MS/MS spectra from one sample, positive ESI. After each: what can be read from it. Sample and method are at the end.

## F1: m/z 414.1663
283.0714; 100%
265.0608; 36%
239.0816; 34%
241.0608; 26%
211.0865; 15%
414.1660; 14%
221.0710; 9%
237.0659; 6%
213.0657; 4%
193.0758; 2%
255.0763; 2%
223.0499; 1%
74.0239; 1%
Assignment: C21H24N3O6+; most likely C21H23N3O6 as [M+H]+. No structure assigned. Likely class: Harmala alkaloids. RT 3.6 min.
Fragment ions: m/z 414.1660 C21H24N3O6+ (precursor); m/z 283.0714 C15H11N2O4+; m/z 265.0608 C15H9N2O3+; m/z 241.0608 C13H9N2O3+; m/z 239.0816 C14H11N2O2+; m/z 237.0659 C14H9N2O2+; m/z 221.0710 C14H9N2O+; m/z 211.0865 C13H11N2O+
Possible structures for C21H23N3O6 [M+H]+ (probability): CC(C)CC(NC(=O)CC(O)c1nc(C(=O)O)cc2c1[nH]c1ccccc12)C(=O)O (in silico) 0.15; CCC(C)C(NC(=O)CC(O)c1nc(C(=O)O)cc2c1[nH]c1ccccc12)C(=O)O (in silico) 0.03; none of these 0.82

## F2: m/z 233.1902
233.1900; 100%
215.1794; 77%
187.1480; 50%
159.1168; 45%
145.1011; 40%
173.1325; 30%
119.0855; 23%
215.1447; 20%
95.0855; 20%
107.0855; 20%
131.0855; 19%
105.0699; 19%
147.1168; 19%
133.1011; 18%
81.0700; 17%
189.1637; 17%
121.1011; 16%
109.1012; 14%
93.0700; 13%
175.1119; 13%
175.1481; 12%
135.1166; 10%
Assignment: Composition C16H25O+; not identified further. RT 3.7 min.
Fragment ions: m/z 233.1900 C16H25O+ (precursor); m/z 215.1794 C16H23+; m/z 189.1637 C14H21+; m/z 187.1480 C14H19+; m/z 175.1481 C13H19+; m/z 175.1119 C12H15O+; m/z 173.1325 C13H17+; m/z 159.1168 C12H15+; m/z 131.0855 C10H11+; m/z 119.0855 C9H11+; m/z 109.1012 C8H13+; m/z 107.0855 C8H11+; m/z 105.0699 C8H9+; m/z 95.0855 C7H11+; m/z 93.0700 C7H9+; m/z 81.0700 C6H9+

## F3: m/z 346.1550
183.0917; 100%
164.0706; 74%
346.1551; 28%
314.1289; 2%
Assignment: C21H20N3O2+; most likely C21H19N3O2 as [M+H]+. No structure assigned. RT 3.6 min.
Fragment ions: m/z 346.1551 C21H20N3O2+ (precursor); m/z 183.0917 C12H11N2+; m/z 164.0706 C9H10NO2+
Possible structures for C21H19N3O2 [M+H]+ (probability): Lyaline, C=CC1=CNC=C(C(=O)OC)C1Cc1nccc2c1[nH]c1ccccc12 0.29; C=CC1C2Cc3nccc4c5ccccc5n(c34)C1NC=C2C(=O)OC 0.08; none of these 0.63

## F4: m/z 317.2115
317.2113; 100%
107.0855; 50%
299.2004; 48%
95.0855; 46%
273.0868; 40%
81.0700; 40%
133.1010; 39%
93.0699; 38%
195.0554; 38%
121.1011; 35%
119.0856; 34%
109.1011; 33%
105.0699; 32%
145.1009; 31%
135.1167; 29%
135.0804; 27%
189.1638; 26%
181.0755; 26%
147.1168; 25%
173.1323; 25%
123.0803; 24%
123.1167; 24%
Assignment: C20H29O3+; most likely C20H28O3 as [M+H]+. No structure assigned. RT 3.8 min.
Fragment ions: m/z 317.2113 C20H29O3+ (precursor); m/z 299.2004 C20H27O2+; m/z 189.1638 C14H21+; m/z 173.1323 C13H17+; m/z 135.0804 C9H11O+; m/z 123.1167 C9H15+; m/z 123.0803 C8H11O+; m/z 119.0856 C9H11+; m/z 109.1011 C8H13+; m/z 107.0855 C8H11+; m/z 105.0699 C8H9+; m/z 95.0855 C7H11+; m/z 93.0699 C7H9+; m/z 81.0700 C6H9+
Possible structures for C20H28O3 [M+H]+ (probability): hydroxyretinoate, CC(C=CC1=C(C)C(O)CCC1(C)C)=CC=CC(C)=CC(=O)O 0.19; 14-Dehydroagrostistachin, CC1=CC(=O)CC(C)=CC(O)C(=O)C(C)=CC2C(CC1)C2(C)C 0.03; C=CC1(C)CC2CCC3C(C)(C(=O)O)CCCC3(C)C2=CC1=O 0.03; none of these 0.75

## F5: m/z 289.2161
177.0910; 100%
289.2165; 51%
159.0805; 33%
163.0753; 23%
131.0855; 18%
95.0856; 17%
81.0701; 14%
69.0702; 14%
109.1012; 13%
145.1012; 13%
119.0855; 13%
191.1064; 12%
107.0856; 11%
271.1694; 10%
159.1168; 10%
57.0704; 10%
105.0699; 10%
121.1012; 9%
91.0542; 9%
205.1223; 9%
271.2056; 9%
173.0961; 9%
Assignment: Composition C19H29O2+; not identified further. RT 3.8 min.
Fragment ions: m/z 289.2165 C19H29O2+ (precursor); m/z 271.2056 C19H27O+; m/z 205.1223 C13H17O2+; m/z 191.1064 C12H15O2+; m/z 177.0910 C11H13O2+; m/z 173.0961 C12H13O+; m/z 163.0753 C10H11O2+; m/z 159.1168 C12H15+; m/z 159.0805 C11H11O+; m/z 131.0855 C10H11+; m/z 119.0855 C9H11+; m/z 109.1012 C8H13+; m/z 107.0856 C8H11+; m/z 105.0699 C8H9+; m/z 95.0856 C7H11+; m/z 91.0542 C7H7+; m/z 81.0701 C6H9+; m/z 69.0702 C5H9+; m/z 57.0704 C4H9+

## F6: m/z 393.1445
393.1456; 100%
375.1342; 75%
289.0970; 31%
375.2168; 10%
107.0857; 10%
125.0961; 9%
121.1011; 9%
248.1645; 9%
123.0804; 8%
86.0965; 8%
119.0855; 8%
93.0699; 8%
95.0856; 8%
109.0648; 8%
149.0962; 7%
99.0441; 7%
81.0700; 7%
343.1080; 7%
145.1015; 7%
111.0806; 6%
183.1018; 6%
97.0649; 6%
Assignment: C22H21N2O5+; most likely C22H20N2O5 as [M+H]+. No structure assigned. RT 3.7 min.
Fragment ions: m/z 393.1456 C22H21N2O5+ (precursor); m/z 375.1342 C22H19N2O4+; m/z 343.1080 C21H15N2O3+; m/z 289.0970 C18H13N2O2+; m/z 183.1018 C10H15O3+; m/z 149.0962 C10H13O+; m/z 125.0961 C8H13O+; m/z 123.0804 C8H11O+; m/z 119.0855 C9H11+; m/z 111.0806 C7H11O+; m/z 109.0648 C7H9O+; m/z 107.0857 C8H11+; m/z 99.0441 C5H7O2+; m/z 97.0649 C6H9O+; m/z 95.0856 C7H11+; m/z 93.0699 C7H9+; m/z 86.0965 C5H12N+; m/z 81.0700 C6H9+

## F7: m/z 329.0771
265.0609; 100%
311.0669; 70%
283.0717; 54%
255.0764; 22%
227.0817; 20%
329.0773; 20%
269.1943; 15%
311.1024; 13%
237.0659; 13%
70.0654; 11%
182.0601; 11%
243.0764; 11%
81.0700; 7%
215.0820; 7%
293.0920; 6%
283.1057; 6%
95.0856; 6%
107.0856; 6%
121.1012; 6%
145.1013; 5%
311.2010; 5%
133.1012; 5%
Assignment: C16H13N2O6+; most likely C16H12N2O6 as [M+H]+. No structure assigned. RT 3.8 min.
Fragment ions: m/z 329.0773 C16H13N2O6+ (precursor); m/z 311.0669 C16H11N2O5+; m/z 283.0717 C15H11N2O4+; m/z 265.0609 C15H9N2O3+; m/z 255.0764 C14H11N2O3+; m/z 243.0764 C13H11N2O3+; m/z 237.0659 C14H9N2O2+; m/z 227.0817 C13H11N2O2+; m/z 215.0820 C12H11N2O2+; m/z 182.0601 C12H8NO+
Possible structures for C16H12N2O6 [M+H]+ (probability): Actinocin, Cc1c2oc3c(C)ccc(C(=O)O)c3nc-2c(C(=O)O)c(N)c1=O 0.44; Cc1c(C(=O)O)[nH]c2ccc3[nH]c(C(=O)O)c(C)c(=O)c3c2c1=O 0.07; Cc1c(C)c2c(=O)cc(C(=O)O)[nH]c2c2c(=O)cc(C(=O)O)[nH]c12 0.04; none of these 0.45

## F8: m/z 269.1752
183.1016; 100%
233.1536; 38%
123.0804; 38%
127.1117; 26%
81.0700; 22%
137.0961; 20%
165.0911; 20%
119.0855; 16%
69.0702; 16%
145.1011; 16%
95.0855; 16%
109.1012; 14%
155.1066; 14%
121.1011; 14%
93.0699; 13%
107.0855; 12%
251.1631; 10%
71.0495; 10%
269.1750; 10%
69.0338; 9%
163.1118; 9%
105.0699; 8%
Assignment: Composition C15H25O4+; not identified further. RT 3.7 min.
Fragment ions: m/z 269.1750 C15H25O4+ (precursor); m/z 233.1536 C15H21O2+; m/z 183.1016 C10H15O3+; m/z 165.0911 C10H13O2+; m/z 163.1118 C11H15O+; m/z 155.1066 C9H15O2+; m/z 137.0961 C9H13O+; m/z 127.1117 C8H15O+; m/z 123.0804 C8H11O+; m/z 119.0855 C9H11+; m/z 109.1012 C8H13+; m/z 107.0855 C8H11+; m/z 105.0699 C8H9+; m/z 95.0855 C7H11+; m/z 93.0699 C7H9+; m/z 81.0700 C6H9+; m/z 71.0495 C4H7O+; m/z 69.0702 C5H9+; m/z 69.0338 C4H5O+

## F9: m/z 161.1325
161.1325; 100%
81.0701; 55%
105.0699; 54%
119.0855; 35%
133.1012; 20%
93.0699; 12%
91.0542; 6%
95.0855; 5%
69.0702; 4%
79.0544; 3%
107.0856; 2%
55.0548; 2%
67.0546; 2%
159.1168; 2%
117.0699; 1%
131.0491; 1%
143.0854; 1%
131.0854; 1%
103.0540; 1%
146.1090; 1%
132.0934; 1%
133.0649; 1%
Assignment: Composition C12H17+; not identified further. RT 3.6 min.
Fragment ions: m/z 161.1325 C12H17+ (precursor); m/z 119.0855 C9H11+; m/z 107.0856 C8H11+; m/z 105.0699 C8H9+; m/z 95.0855 C7H11+; m/z 93.0699 C7H9+; m/z 91.0542 C7H7+; m/z 81.0701 C6H9+; m/z 79.0544 C6H7+; m/z 69.0702 C5H9+

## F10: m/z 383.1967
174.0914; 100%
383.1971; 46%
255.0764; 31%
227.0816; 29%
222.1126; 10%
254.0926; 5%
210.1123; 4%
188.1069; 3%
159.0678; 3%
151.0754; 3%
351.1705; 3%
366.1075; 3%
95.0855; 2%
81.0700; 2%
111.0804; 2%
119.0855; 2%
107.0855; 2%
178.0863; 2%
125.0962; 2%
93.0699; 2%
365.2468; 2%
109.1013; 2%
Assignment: Composition C22H27N2O4+; not identified further. RT 3.8 min.
Fragment ions: m/z 383.1971 C22H27N2O4+ (precursor); m/z 255.0764 C14H11N2O3+; m/z 227.0816 C13H11N2O2+; m/z 222.1126 C12H16NO3+; m/z 174.0914 C11H12NO+

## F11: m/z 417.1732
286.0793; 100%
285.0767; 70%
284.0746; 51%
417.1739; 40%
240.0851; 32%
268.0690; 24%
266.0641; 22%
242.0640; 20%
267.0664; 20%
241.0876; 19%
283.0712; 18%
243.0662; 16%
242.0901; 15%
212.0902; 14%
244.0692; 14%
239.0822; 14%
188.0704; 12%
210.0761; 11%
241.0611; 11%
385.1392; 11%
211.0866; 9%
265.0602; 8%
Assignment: No annotation. RT 3.7 min.

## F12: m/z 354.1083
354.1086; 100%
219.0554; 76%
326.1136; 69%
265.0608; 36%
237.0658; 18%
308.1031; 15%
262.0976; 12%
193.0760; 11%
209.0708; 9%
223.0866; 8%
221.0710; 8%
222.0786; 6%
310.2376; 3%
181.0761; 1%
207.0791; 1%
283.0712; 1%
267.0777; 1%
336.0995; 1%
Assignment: C18H16N3O5+; most likely C18H15N3O5 as [M+H]+. No structure assigned. RT 3.6 min.
Fragment ions: m/z 354.1086 C18H16N3O5+ (precursor); m/z 326.1136 C17H16N3O4+; m/z 308.1031 C17H14N3O3+; m/z 265.0608 C15H9N2O3+; m/z 262.0976 C16H12N3O+; m/z 237.0658 C14H9N2O2+; m/z 223.0866 C14H11N2O+; m/z 221.0710 C14H9N2O+; m/z 209.0708 C13H9N2O+; m/z 193.0760 C13H9N2+

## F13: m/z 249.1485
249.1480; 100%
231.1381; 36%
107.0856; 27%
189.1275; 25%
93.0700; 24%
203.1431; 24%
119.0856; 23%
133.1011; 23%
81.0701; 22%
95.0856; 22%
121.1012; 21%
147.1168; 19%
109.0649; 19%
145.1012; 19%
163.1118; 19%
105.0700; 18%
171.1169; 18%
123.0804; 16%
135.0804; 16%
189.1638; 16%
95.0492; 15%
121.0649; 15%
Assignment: Level 4: C15H21O3+. RT 3.6 min.
Fragment ions: m/z 249.1480 C15H21O3+ (precursor); m/z 231.1381 C15H19O2+; m/z 203.1431 C14H19O+; m/z 189.1275 C13H17O+; m/z 171.1169 C13H15+; m/z 163.1118 C11H15O+; m/z 135.0804 C9H11O+; m/z 123.0804 C8H11O+; m/z 121.0649 C8H9O+; m/z 119.0856 C9H11+; m/z 109.0649 C7H9O+; m/z 107.0856 C8H11+; m/z 105.0700 C8H9+; m/z 95.0856 C7H11+; m/z 95.0492 C6H7O+; m/z 93.0700 C7H9+; m/z 81.0701 C6H9+

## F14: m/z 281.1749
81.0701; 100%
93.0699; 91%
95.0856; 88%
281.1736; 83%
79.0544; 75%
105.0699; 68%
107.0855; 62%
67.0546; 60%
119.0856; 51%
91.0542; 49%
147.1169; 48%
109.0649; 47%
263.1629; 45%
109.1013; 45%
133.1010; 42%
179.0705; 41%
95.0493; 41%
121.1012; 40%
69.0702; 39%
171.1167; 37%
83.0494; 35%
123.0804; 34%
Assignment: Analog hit: FA 18:2;O3 | [M+H-H2O]+ | delta -30.0470 | -C2H6. That gives C16H25O4+. The scaffold is a hypothesis. RT 3.7 min.
Fragment ions: m/z 281.1736 C16H25O4+ (precursor); m/z 171.1167 C13H15+; m/z 123.0804 C8H11O+; m/z 119.0856 C9H11+; m/z 109.1013 C8H13+; m/z 109.0649 C7H9O+; m/z 107.0855 C8H11+; m/z 105.0699 C8H9+; m/z 95.0856 C7H11+; m/z 95.0493 C6H7O+; m/z 93.0699 C7H9+; m/z 91.0542 C7H7+; m/z 83.0494 C5H7O+; m/z 81.0701 C6H9+; m/z 79.0544 C6H7+; m/z 69.0702 C5H9+; m/z 67.0546 C5H7+

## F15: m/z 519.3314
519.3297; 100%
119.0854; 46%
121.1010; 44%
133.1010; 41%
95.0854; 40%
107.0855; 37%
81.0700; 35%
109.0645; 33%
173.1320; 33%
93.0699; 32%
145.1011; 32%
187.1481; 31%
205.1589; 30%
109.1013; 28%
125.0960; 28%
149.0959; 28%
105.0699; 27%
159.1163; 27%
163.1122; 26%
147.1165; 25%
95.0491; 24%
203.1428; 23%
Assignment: Composition C30H47O7+; not identified further. RT 3.7 min.
Fragment ions: m/z 519.3297 C30H47O7+ (precursor); m/z 205.1589 C14H21O+; m/z 203.1428 C14H19O+; m/z 187.1481 C14H19+; m/z 173.1320 C13H17+; m/z 163.1122 C11H15O+; m/z 159.1163 C12H15+; m/z 149.0959 C10H13O+; m/z 125.0960 C8H13O+; m/z 119.0854 C9H11+; m/z 109.1013 C8H13+; m/z 109.0645 C7H9O+; m/z 107.0855 C8H11+; m/z 105.0699 C8H9+; m/z 95.0854 C7H11+; m/z 95.0491 C6H7O+; m/z 93.0699 C7H9+; m/z 81.0700 C6H9+

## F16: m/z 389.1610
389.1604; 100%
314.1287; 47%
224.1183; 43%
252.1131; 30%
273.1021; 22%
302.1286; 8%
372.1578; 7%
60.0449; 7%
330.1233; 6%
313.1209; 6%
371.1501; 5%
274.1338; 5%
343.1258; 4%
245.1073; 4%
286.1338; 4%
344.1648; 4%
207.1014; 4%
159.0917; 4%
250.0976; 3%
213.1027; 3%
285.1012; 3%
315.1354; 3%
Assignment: Ion formula probably C22H21N4O3+. RT 3.6 min.
Fragment ions: m/z 389.1604 C22H21N4O3+ (precursor); m/z 372.1578 C22H20N4O2+•; m/z 371.1501 C22H19N4O2+; m/z 330.1233 C20H16N3O2+; m/z 314.1287 C20H16N3O+; m/z 313.1209 C20H15N3O+•; m/z 302.1286 C19H16N3O+; m/z 286.1338 C19H16N3+; m/z 274.1338 C18H16N3+; m/z 273.1021 C18H13N2O+; m/z 252.1131 C15H14N3O+; m/z 250.0976 C15H12N3O+; m/z 245.1073 C17H13N2+; m/z 224.1183 C14H14N3+; m/z 213.1027 C13H13N2O+; m/z 207.1014 C12H15O3+; m/z 159.0917 C10H11N2+; m/z 60.0449 C2H6NO+

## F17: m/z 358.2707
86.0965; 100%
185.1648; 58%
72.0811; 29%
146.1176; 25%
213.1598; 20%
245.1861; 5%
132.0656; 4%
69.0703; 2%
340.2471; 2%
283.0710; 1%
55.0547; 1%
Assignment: C18H36N3O4+; most likely C18H35N3O4 as [M+H]+. No structure assigned. Likely class: Polypeptides. RT 3.5 min.
Fragment ions: m/z 245.1861 C12H25N2O3+; m/z 213.1598 C11H21N2O2+; m/z 185.1648 C10H21N2O+; m/z 146.1176 C7H16NO2+; m/z 86.0965 C5H12N+; m/z 72.0811 C4H10N+

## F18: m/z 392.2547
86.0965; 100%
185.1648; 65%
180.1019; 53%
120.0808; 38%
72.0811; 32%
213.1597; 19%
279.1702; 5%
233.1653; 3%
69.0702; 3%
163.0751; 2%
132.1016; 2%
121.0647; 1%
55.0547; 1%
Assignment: C21H34N3O4+; most likely C21H33N3O4 as [M+H]+. No structure assigned. Likely class: Polypeptides. RT 3.7 min.
Fragment ions: m/z 279.1702 C15H23N2O3+; m/z 213.1597 C11H21N2O2+; m/z 185.1648 C10H21N2O+; m/z 180.1019 C10H14NO2+; m/z 120.0808 C8H10N+; m/z 86.0965 C5H12N+; m/z 72.0811 C4H10N+

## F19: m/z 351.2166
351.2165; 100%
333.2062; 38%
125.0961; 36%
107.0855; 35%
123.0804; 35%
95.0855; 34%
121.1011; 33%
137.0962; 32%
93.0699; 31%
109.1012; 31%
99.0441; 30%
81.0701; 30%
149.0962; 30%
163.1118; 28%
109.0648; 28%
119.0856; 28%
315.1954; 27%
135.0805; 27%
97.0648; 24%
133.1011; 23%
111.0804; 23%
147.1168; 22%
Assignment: C20H31O5+; most likely C20H30O5 as [M+H]+. No structure assigned. RT 3.7 min.
Fragment ions: m/z 351.2165 C20H31O5+ (precursor); m/z 333.2062 C20H29O4+; m/z 315.1954 C20H27O3+; m/z 163.1118 C11H15O+; m/z 149.0962 C10H13O+; m/z 137.0962 C9H13O+; m/z 135.0805 C9H11O+; m/z 125.0961 C8H13O+; m/z 123.0804 C8H11O+; m/z 119.0856 C9H11+; m/z 111.0804 C7H11O+; m/z 109.1012 C8H13+; m/z 109.0648 C7H9O+; m/z 107.0855 C8H11+; m/z 99.0441 C5H7O2+; m/z 97.0648 C6H9O+; m/z 95.0855 C7H11+; m/z 93.0699 C7H9+; m/z 81.0701 C6H9+

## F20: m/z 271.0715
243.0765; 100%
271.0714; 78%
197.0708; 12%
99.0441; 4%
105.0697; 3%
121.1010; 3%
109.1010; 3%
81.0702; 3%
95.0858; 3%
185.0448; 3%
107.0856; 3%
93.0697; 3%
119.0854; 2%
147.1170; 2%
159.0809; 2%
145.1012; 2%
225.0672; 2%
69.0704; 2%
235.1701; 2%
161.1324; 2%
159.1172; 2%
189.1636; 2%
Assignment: C14H11N2O4+; most likely C14H10N2O4 as [M+H]+. No structure assigned. RT 3.6 min.
Fragment ions: m/z 271.0714 C14H11N2O4+ (precursor); m/z 243.0765 C13H11N2O3+; m/z 197.0708 C12H9N2O+

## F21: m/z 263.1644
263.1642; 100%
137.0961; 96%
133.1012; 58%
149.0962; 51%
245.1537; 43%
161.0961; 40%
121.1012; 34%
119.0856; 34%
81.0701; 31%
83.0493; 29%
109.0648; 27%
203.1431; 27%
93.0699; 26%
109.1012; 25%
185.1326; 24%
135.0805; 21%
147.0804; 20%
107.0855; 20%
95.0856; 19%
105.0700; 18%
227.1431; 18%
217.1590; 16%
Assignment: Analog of Rupestonic acid (C=C(C(=O)O)C1CCC(C)C2CC(=O)C(C)=C2C1); mass difference +14.0157, +CH2. So [M+H]+ of C16H22O3. The scaffold is a hypothesis. RT 3.7 min.
Fragment ions: m/z 263.1642 C16H23O3+ (precursor); m/z 245.1537 C16H21O2+; m/z 227.1431 C16H19O+; m/z 217.1590 C15H21O+; m/z 203.1431 C14H19O+; m/z 185.1326 C14H17+; m/z 161.0961 C11H13O+; m/z 149.0962 C10H13O+; m/z 147.0804 C10H11O+; m/z 137.0961 C9H13O+; m/z 135.0805 C9H11O+; m/z 119.0856 C9H11+; m/z 109.1012 C8H13+; m/z 109.0648 C7H9O+; m/z 107.0855 C8H11+; m/z 105.0700 C8H9+; m/z 95.0856 C7H11+; m/z 93.0699 C7H9+; m/z 83.0493 C5H7O+; m/z 81.0701 C6H9+

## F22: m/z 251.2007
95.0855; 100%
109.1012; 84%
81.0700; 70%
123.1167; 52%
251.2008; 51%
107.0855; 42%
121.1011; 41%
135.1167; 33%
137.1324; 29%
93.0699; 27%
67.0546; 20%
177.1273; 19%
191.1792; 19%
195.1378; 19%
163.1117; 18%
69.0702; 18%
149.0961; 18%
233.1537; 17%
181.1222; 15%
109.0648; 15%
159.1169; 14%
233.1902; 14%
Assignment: Composition C16H27O2+; not identified further. Likely class: Fatty Acyls. RT 3.7 min.
Fragment ions: m/z 251.2008 C16H27O2+ (precursor); m/z 233.1902 C16H25O+; m/z 195.1378 C12H19O2+; m/z 191.1792 C14H23+; m/z 181.1222 C11H17O2+; m/z 177.1273 C12H17O+; m/z 163.1117 C11H15O+; m/z 149.0961 C10H13O+; m/z 137.1324 C10H17+; m/z 123.1167 C9H15+; m/z 109.1012 C8H13+; m/z 109.0648 C7H9O+; m/z 107.0855 C8H11+; m/z 95.0855 C7H11+; m/z 93.0699 C7H9+; m/z 81.0700 C6H9+; m/z 69.0702 C5H9+; m/z 67.0546 C5H7+

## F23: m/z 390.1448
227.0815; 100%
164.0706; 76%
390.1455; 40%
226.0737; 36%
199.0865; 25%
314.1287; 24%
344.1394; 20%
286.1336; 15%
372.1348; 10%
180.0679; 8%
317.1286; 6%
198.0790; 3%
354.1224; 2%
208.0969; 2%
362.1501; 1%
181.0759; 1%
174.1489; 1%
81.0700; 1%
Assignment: C22H20N3O4+; most likely C22H19N3O4 as [M+H]+. No structure assigned. RT 3.8 min.
Fragment ions: m/z 390.1455 C22H20N3O4+ (precursor); m/z 372.1348 C22H18N3O3+; m/z 344.1394 C21H18N3O2+; m/z 317.1286 C20H17N2O2+; m/z 314.1287 C20H16N3O+; m/z 286.1336 C19H16N3+; m/z 227.0815 C13H11N2O2+; m/z 226.0737 C13H10N2O2+•; m/z 199.0865 C12H11N2O+; m/z 164.0706 C9H10NO2+

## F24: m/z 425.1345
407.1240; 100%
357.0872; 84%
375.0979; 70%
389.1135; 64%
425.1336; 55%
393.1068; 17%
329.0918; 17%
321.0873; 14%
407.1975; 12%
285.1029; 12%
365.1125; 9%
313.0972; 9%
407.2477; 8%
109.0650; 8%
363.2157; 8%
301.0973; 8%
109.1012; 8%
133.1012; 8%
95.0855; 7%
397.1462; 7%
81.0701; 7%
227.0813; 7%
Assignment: C22H21N2O7+; most likely C22H20N2O7 as [M+H]+. No structure assigned. RT 3.6 min.
Fragment ions: m/z 425.1336 C22H21N2O7+ (precursor); m/z 407.1240 C22H19N2O6+; m/z 389.1135 C22H17N2O5+; m/z 375.0979 C21H15N2O5+; m/z 365.1125 C20H17N2O5+; m/z 357.0872 C21H13N2O4+; m/z 329.0918 C20H13N2O3+; m/z 321.0873 C18H13N2O4+; m/z 313.0972 C20H13N2O2+; m/z 301.0973 C19H13N2O2+; m/z 285.1029 C19H13N2O+; m/z 227.0813 C13H11N2O2+; m/z 109.1012 C8H13+; m/z 109.0650 C7H9O+; m/z 95.0855 C7H11+; m/z 81.0701 C6H9+

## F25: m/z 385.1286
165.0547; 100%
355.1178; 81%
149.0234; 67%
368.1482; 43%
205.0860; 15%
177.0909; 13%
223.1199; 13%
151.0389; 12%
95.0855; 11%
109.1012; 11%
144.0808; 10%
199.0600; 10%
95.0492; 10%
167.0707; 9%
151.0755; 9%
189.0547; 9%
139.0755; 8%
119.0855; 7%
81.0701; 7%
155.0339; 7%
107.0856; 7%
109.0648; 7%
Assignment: Composition C21H21O7+; not identified further. RT 3.8 min.
Fragment ions: m/z 355.1178 C20H19O6+; m/z 205.0860 C12H13O3+; m/z 199.0600 C9H11O5+; m/z 189.0547 C11H9O3+; m/z 177.0909 C11H13O2+; m/z 167.0707 C9H11O3+; m/z 165.0547 C9H9O3+; m/z 155.0339 C7H7O4+; m/z 151.0755 C9H11O2+; m/z 151.0389 C8H7O3+; m/z 149.0234 C8H5O3+; m/z 139.0755 C8H11O2+; m/z 119.0855 C9H11+; m/z 109.1012 C8H13+; m/z 109.0648 C7H9O+; m/z 107.0856 C8H11+; m/z 95.0855 C7H11+; m/z 95.0492 C6H7O+; m/z 81.0701 C6H9+

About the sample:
Source given for the study: environmental samples
Instrument: Q Exactive
Preparation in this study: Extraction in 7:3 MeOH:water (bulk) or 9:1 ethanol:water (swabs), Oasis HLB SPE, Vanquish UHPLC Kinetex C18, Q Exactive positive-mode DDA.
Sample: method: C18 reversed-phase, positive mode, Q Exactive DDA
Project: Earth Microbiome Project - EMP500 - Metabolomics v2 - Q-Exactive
